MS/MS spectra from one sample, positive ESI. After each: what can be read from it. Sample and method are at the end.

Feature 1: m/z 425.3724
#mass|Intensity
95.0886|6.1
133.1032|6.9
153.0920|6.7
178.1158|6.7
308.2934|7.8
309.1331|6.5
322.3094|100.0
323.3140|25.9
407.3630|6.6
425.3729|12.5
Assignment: C25H49N2O3+; most likely C25H48N2O3 as [M+H]+. No structure assigned. Estimated probability 0.92. Eluted at 6.2 min.
Assigned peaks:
- 308.2934 C20H38NO+
- 322.3094 C21H40NO+
- 407.3630 C25H47N2O2+
- 425.3729 C25H49N2O3+ (precursor)
Structure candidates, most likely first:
- CCCCCCCCC=CCCCCCCCC(=O)NCCC[N+](C)(C)CC(=O)[O-] as [M+H]+ (0.38)
- CCCCCCCCC=CCCCCCCCC(=O)NCCC[N+](C)(C)CC(=O)O as [M]+ (0.07)
- other (0.55)

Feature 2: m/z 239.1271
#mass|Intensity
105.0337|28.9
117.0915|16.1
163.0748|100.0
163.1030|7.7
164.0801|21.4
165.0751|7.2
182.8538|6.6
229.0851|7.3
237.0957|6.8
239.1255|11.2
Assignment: C13H19O4+; most likely C13H18O4 as [M+H]+. No structure assigned. Estimated probability 0.96. Eluted at 4.3 min.
Assigned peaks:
- 105.0337 C7H5O+
- 117.0915 C6H13O2+
- 163.0748 C10H11O2+
- 239.1255 C13H19O4+ (precursor)
Structure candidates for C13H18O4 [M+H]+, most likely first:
- 1-(2-hydroxypropoxy)propan-2-yl benzoate, CC(O)COCC(C)OC(=O)c1ccccc1 (0.38)
- 1-(1-hydroxypropan-2-yloxy)propan-2-yl benzoate, CC(CO)OCC(C)OC(=O)c1ccccc1 (0.08)
- other (0.54)

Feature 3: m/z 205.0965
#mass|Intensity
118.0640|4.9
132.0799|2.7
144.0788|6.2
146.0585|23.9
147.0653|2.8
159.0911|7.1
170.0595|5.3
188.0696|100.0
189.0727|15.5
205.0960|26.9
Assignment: C11H12N2O2, [M+H]+: Tryptophan or an isomer (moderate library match). c12ccccc1c(CC(N)C(=O)O)c[nH]2 Could also be O=C(O)CNCc1c[nH]c2ccccc12. Eluted at 1.4 min.
Assigned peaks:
- 118.0640 C8H8N+
- 132.0799 C9H10N+
- 146.0585 C9H8NO+
- 159.0911 C10H11N2+
- 170.0595 C11H8NO+
- 188.0696 C11H10NO2+
- 205.0960 C11H13N2O2+ (precursor)

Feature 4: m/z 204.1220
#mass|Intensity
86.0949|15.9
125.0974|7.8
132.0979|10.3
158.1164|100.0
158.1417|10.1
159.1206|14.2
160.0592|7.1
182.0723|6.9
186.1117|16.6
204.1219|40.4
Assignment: Composition C9H18NO4+; not identified further. Estimated probability 1.00. Eluted at 2.7 min.
Assigned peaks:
- 158.1164 C8H16NO2+
- 160.0592 C6H10NO4+
- 186.1117 C9H16NO3+
- 204.1219 C9H18NO4+ (precursor)

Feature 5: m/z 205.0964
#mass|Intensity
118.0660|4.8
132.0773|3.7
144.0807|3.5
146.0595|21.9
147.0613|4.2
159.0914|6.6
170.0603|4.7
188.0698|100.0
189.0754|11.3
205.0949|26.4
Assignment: C11H12N2O2, seen as [M+H]+. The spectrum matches Tryptophan, NC(Cc1c[nH]c2ccccc12)C(=O)O (MSI level 2). Ambiguous: O=C(O)CNCc1c[nH]c2ccccc12 fits too. Eluted at 1.4 min.
Assigned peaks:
- 144.0807 C10H10N+
- 146.0595 C9H8NO+
- 159.0914 C10H11N2+
- 170.0603 C11H8NO+
- 188.0698 C11H10NO2+
- 205.0949 C11H13N2O2+ (precursor)

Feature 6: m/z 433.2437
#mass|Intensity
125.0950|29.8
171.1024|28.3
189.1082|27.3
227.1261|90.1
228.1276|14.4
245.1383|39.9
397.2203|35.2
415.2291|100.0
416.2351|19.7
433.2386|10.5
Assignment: Best ion formula, uncertain: C21H37O9+. Eluted at 4.5 min.
Assigned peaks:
- 125.0950 C8H13O+
- 227.1261 C12H19O4+
- 245.1383 C12H21O5+
- 397.2203 C21H33O7+
- 415.2291 C21H35O8+
- 433.2386 C21H37O9+ (precursor)

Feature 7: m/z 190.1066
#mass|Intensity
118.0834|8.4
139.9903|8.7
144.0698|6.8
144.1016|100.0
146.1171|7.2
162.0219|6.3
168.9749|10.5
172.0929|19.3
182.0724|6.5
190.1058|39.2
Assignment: Composition C8H16NO4+; not identified further. Likely class: Carboxylic acids and derivatives. Estimated probability 1.00. Eluted at 2.3 min.
Assigned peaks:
- 144.1016 C7H14NO2+
- 146.1171 C7H16NO2+
- 190.1058 C8H16NO4+ (precursor)

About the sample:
Species: Homo sapiens
Mass spectrometer: maXis
Extract: ethanol-water (1:1)
Method: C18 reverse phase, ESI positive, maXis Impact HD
Clinical group: healthy
Material: skin swab, index finger
Title: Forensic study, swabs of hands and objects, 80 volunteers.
